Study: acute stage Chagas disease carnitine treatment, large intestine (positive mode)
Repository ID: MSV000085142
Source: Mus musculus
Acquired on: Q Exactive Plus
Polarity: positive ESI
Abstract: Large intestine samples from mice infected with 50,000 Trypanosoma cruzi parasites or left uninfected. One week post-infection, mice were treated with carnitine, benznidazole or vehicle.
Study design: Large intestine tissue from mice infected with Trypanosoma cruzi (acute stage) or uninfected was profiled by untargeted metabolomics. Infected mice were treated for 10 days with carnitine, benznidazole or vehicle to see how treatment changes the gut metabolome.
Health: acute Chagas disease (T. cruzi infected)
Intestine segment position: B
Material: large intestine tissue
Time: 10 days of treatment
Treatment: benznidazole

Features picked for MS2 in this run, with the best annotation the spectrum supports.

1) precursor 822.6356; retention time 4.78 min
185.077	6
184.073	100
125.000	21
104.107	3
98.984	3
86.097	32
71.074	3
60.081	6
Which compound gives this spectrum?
Lipid: PC O-40:5 (C48H88NO7P, [M+H]+). Sum composition; the individual chains are not resolved.
Peaks: 184.073 = C5H15NO4P+; 125.000 = C2H6O4P+; 86.097 = C5H12N+; 60.081 = C3H10N+

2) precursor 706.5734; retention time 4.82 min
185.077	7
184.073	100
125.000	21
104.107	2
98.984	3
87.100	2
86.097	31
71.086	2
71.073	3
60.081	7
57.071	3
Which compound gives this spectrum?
Level 3: PC O-31:0 | C39H80NO7P | [M+H]+.
Peaks: 184.073 = C5H15NO4P+; 125.000 = C2H6O4P+; 86.097 = C5H12N+; 60.081 = C3H10N+

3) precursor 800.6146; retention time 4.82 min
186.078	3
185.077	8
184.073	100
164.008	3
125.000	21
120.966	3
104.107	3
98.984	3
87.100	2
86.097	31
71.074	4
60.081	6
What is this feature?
Ion formula C45H87NO8P+; adduct and structure open. Class: Glycerophospholipids.
Peaks: 184.073 = C5H15NO4P+; 125.000 = C2H6O4P+; 86.097 = C5H12N+; 60.081 = C3H10N+

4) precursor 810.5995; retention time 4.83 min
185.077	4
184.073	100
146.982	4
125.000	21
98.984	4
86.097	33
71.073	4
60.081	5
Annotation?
Ion C46H85NO8P+, likely [M+H]+ of C46H84NO8P; structure open. Class: Glycerophospholipids.
Peaks: 184.073 = C5H15NO4P+; 125.000 = C2H6O4P+; 86.097 = C5H12N+; 60.081 = C3H10N+

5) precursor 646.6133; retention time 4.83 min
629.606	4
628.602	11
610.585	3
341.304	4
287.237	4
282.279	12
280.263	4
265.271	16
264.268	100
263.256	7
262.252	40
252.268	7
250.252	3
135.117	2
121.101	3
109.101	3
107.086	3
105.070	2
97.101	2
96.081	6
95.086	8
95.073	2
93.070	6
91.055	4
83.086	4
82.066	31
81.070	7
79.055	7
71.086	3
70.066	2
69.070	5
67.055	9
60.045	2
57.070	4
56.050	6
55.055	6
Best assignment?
Cer 42:3;O2, C42H79NO3, [M+H]+; ceramide by its class-specific fragments.
Peaks: 628.602 = C42H78NO2+ loss of H2O; 282.279 = C18H36NO+; 264.268 = C18H34N+; 262.252 = C18H32N+; 252.268 = C17H34N+; 96.081 = C6H10N+; 95.086 = C7H11+; 93.070 = C7H9+; 82.066 = C5H8N+; 81.070 = C6H9+; 79.055 = C6H7+; 69.070 = C5H9+; 67.055 = C5H7+; 57.070 = C4H9+; 56.050 = C3H6N+; 55.055 = C4H7+

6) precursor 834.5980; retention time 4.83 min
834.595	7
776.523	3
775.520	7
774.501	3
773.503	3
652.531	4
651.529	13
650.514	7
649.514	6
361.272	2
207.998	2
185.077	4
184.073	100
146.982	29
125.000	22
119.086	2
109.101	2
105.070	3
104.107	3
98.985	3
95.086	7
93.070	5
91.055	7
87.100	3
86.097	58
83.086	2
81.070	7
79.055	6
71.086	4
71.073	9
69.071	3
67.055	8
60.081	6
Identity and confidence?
[M+H]+ of PC 40:6, C48H84NO8P.
Peaks: 834.595 = C48H85NO8P+ precursor; 184.073 = C5H15NO4P+; 125.000 = C2H6O4P+; 95.086 = C7H11+; 93.070 = C7H9+; 91.055 = C7H7+; 86.097 = C5H12N+; 81.070 = C6H9+; 79.055 = C6H7+; 71.086 = C5H11+; 67.055 = C5H7+; 60.081 = C3H10N+

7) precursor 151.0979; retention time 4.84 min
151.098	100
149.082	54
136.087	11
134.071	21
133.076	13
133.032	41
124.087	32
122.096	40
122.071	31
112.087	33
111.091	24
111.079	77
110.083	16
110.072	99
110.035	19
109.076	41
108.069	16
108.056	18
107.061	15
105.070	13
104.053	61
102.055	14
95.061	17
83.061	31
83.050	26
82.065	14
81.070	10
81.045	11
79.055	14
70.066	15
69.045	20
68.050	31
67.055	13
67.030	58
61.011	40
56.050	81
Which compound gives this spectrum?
Ion formula C7H11N4+; adduct and structure open.
Peaks: 151.098 = C7H11N4+ precursor; 134.071 = C7H8N3+ loss of NH3; 124.087 = C6H10N3+ loss of HCN; 122.071 = C6H8N3+ loss of CH3N; 112.087 = C5H10N3+ loss of C2HN; 111.091 = C6H11N2+ loss of CN2; 110.072 = C5H8N3+ loss of C2H3N; 109.076 = C6H9N2+ loss of CH2N2; 108.069 = C6H8N2+•; 108.056 = C5H6N3+ loss of C2H5N; 107.061 = C6H7N2+ loss of CH4N2; 95.061 = C5H7N2+ loss of C2H4N2; 83.061 = C4H7N2+ loss of C3H4N2; 82.065 = C5H8N+ loss of C2H3N3; 81.045 = C4H5N2+ loss of C3H6N2; 70.066 = C4H8N+ loss of C3H3N3; 69.045 = C3H5N2+ loss of C4H6N2; 68.050 = C4H6N+ loss of C3H5N3; 67.055 = C5H7+ loss of C2H4N4; 67.030 = C3H3N2+ loss of C4H8N2; 56.050 = C3H6N+ loss of C4H5N3

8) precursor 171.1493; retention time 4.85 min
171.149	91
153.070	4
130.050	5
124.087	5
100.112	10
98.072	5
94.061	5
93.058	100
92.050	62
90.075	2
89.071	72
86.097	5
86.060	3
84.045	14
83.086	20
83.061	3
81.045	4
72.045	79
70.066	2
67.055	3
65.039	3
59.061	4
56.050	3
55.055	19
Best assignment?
Ion C9H19N2O+, likely [M+H]+ of C9H18N2O; structure open.
Candidates for C9H18N2O [M+H]+, with the chance of each: 0.32 3-Cyclohexyl-1,1-dimethylurea, CN(C)C(=O)NC1CCCCC1; 0.68 not listed
Peaks: 171.149 = C9H19N2O+ precursor; 100.112 = C6H14N+ loss of C3H5NO; 93.058 = C6H7N+•; 92.050 = C6H6N+ loss of C3H13NO; 89.071 = C3H9N2O+ loss of C6H10; 86.097 = C5H12N+ loss of C4H7NO; 84.045 = C4H6NO+ loss of C5H13N; 83.086 = C6H11+ loss of C3H8N2O; 81.045 = C4H5N2+ loss of C5H14O; 72.045 = C3H6NO+ loss of C6H13N; 59.061 = C2H7N2+ loss of C7H12O; 55.055 = C4H7+ loss of C5H12N2O

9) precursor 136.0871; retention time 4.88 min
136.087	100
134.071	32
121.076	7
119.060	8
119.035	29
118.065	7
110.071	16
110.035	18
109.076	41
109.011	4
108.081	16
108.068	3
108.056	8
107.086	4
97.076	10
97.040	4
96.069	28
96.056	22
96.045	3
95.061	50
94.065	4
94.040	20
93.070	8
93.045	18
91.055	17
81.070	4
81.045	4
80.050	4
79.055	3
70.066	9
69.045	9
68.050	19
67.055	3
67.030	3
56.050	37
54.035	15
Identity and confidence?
Ion formula C7H10N3+; adduct and structure open.
Peaks: 136.087 = C7H10N3+ precursor; 119.060 = C7H7N2+ loss of NH3; 110.071 = C5H8N3+ loss of C2H2; 109.076 = C6H9N2+ loss of HCN; 108.056 = C5H6N3+ loss of C2H4; 97.076 = C5H9N2+ loss of C2HN; 96.056 = C4H6N3+ loss of C3H4; 95.061 = C5H7N2+ loss of C2H3N; 94.065 = C6H8N+ loss of CH2N2; 94.040 = C4H4N3+ loss of C3H6; 93.045 = C5H5N2+ loss of C2H5N; 81.070 = C6H9+ loss of CHN3; 81.045 = C4H5N2+ loss of C3H5N; 80.050 = C5H6N+ loss of C2H4N2; 79.055 = C6H7+ loss of CH3N3; 70.066 = C4H8N+ loss of C3H2N2; 69.045 = C3H5N2+ loss of C4H5N; 68.050 = C4H6N+ loss of C3H4N2; 67.055 = C5H7+ loss of C2H3N3; 67.030 = C3H3N2+ loss of C4H7N; 56.050 = C3H6N+ loss of C4H4N2; 54.035 = C3H4N+ loss of C4H6N2

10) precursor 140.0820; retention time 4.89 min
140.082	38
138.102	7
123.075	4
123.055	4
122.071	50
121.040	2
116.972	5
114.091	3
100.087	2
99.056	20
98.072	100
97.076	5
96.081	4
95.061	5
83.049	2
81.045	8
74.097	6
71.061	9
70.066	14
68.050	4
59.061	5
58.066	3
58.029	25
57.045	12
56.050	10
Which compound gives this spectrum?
Ion C6H10N3O+, likely [M+H]+ of C6H9N3O; structure open.
Peaks: 140.082 = C6H10N3O+ precursor; 122.071 = C6H8N3+ loss of H2O; 99.056 = C4H7N2O+ loss of C2H3N; 98.072 = C4H8N3+ loss of C2H2O; 97.076 = C5H9N2+ loss of HNCO; 95.061 = C5H7N2+ loss of CH3NO; 81.045 = C4H5N2+ loss of C2H5NO; 71.061 = C3H7N2+ loss of C3H3NO; 70.066 = C4H8N+ loss of C2H2N2O; 59.061 = C2H7N2+ loss of C4H3NO; 58.029 = C2H4NO+ loss of C4H6N2; 57.045 = C2H5N2+ loss of C4H5NO; 56.050 = C3H6N+ loss of C3H4N2O

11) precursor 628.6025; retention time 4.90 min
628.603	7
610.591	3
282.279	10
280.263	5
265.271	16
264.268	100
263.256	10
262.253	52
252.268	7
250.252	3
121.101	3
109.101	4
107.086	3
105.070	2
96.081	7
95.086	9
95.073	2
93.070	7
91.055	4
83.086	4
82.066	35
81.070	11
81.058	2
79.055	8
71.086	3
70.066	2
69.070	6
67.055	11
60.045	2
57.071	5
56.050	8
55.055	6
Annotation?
Level 3: Cer 42:3;O2 | C42H79NO3 | [M+H-H2O]+.
Peaks: 628.603 = C42H78NO2+ precursor; 282.279 = C18H36NO+; 280.263 = C18H34NO+; 264.268 = C18H34N+; 262.253 = C18H32N+; 252.268 = C17H34N+; 96.081 = C6H10N+; 95.086 = C7H11+; 93.070 = C7H9+; 82.066 = C5H8N+; 81.070 = C6H9+; 79.055 = C6H7+; 69.070 = C5H9+; 67.055 = C5H7+; 57.071 = C4H9+; 56.050 = C3H6N+; 55.055 = C4H7+

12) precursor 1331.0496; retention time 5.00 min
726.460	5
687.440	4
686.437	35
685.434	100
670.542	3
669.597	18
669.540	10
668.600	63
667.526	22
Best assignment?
No annotation.

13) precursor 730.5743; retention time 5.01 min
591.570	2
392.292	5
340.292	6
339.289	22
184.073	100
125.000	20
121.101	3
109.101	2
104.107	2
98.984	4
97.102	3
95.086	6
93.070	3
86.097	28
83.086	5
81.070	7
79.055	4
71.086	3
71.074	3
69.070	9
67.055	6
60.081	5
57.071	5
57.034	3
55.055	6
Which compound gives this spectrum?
Ion formula C41H81NO7P+; adduct and structure open. Class: Glycerophospholipids.
Peaks: 392.292 = C20H43NO4P+; 339.289 = C21H39O3+; 184.073 = C5H15NO4P+; 125.000 = C2H6O4P+; 95.086 = C7H11+; 86.097 = C5H12N+; 83.086 = C6H11+; 81.070 = C6H9+; 69.070 = C5H9+; 67.055 = C5H7+; 60.081 = C3H10N+; 57.071 = C4H9+; 55.055 = C4H7+

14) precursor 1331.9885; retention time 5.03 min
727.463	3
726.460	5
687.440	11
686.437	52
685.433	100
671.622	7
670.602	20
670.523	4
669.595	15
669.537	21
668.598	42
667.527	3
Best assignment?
Unknown.

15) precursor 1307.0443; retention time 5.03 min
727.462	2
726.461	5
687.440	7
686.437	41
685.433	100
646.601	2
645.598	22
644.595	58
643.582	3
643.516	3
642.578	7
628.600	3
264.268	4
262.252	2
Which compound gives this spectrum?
No confident match or formula.

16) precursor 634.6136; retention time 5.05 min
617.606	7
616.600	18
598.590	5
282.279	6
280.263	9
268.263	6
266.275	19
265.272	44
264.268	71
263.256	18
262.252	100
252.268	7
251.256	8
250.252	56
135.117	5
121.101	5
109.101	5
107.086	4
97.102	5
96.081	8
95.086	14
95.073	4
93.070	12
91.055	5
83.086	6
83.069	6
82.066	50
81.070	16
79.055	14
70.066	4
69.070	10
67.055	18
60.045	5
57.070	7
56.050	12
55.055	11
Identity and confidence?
Cer 41:2;O2, C41H79NO3, [M+H]+; ceramide by its class-specific fragments. Sum composition; the individual chains are not resolved.
Peaks: 282.279 = C18H36NO+; 280.263 = C18H34NO+; 268.263 = C17H34NO+; 264.268 = C18H34N+; 262.252 = C18H32N+; 252.268 = C17H34N+; 135.117 = C10H15+; 121.101 = C9H13+; 109.101 = C8H13+; 107.086 = C8H11+; 97.102 = C7H13+; 96.081 = C6H10N+; 95.086 = C7H11+; 93.070 = C7H9+; 91.055 = C7H7+; 83.086 = C6H11+; 82.066 = C5H8N+; 81.070 = C6H9+; 79.055 = C6H7+; 69.070 = C5H9+; 67.055 = C5H7+; 60.045 = C2H6NO+; 57.070 = C4H9+; 56.050 = C3H6N+; 55.055 = C4H7+

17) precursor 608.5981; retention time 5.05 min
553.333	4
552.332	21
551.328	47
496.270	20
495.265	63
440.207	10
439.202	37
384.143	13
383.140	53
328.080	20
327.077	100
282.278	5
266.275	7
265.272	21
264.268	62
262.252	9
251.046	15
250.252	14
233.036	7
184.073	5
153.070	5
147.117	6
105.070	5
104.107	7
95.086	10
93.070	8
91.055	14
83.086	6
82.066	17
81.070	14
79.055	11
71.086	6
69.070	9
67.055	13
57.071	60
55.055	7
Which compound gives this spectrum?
ceramide; Cer 18:1;O2/21:0; C39H77NO3; [M+H]+.
Peaks: 264.268 = C18H34N+; 250.252 = C17H32N+; 147.117 = C11H15+; 105.070 = C8H9+; 95.086 = C7H11+; 93.070 = C7H9+; 91.055 = C7H7+; 83.086 = C6H11+; 82.066 = C5H8N+; 81.070 = C6H9+; 79.055 = C6H7+; 71.086 = C5H11+; 69.070 = C5H9+; 67.055 = C5H7+; 57.071 = C4H9+; 55.055 = C4H7+

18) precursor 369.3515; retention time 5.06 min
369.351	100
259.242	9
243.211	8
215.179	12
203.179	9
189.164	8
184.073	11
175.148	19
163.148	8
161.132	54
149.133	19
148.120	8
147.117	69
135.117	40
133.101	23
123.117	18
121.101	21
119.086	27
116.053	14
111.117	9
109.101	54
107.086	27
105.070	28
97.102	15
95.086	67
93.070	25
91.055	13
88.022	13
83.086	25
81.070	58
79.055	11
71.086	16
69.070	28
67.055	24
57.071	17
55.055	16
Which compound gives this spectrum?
Ion formula C27H45+; adduct and structure open. Class: Steroids and steroid derivatives.
Peaks: 369.351 = C27H45+ precursor; 259.242 = C19H31+ loss of C8H14; 243.211 = C18H27+ loss of C9H18; 215.179 = C16H23+ loss of C11H22; 189.164 = C14H21+ loss of C13H24; 175.148 = C13H19+ loss of C14H26; 163.148 = C12H19+; 161.132 = C12H17+; 149.133 = C11H17+; 147.117 = C11H15+; 135.117 = C10H15+; 133.101 = C10H13+; 123.117 = C9H15+; 121.101 = C9H13+; 119.086 = C9H11+; 111.117 = C8H15+; 109.101 = C8H13+; 107.086 = C8H11+; 105.070 = C8H9+; 97.102 = C7H13+; 95.086 = C7H11+; 93.070 = C7H9+; 91.055 = C7H7+; 83.086 = C6H11+; 81.070 = C6H9+; 79.055 = C6H7+; 71.086 = C5H11+; 69.070 = C5H9+; 67.055 = C5H7+; 57.071 = C4H9+; 55.055 = C4H7+
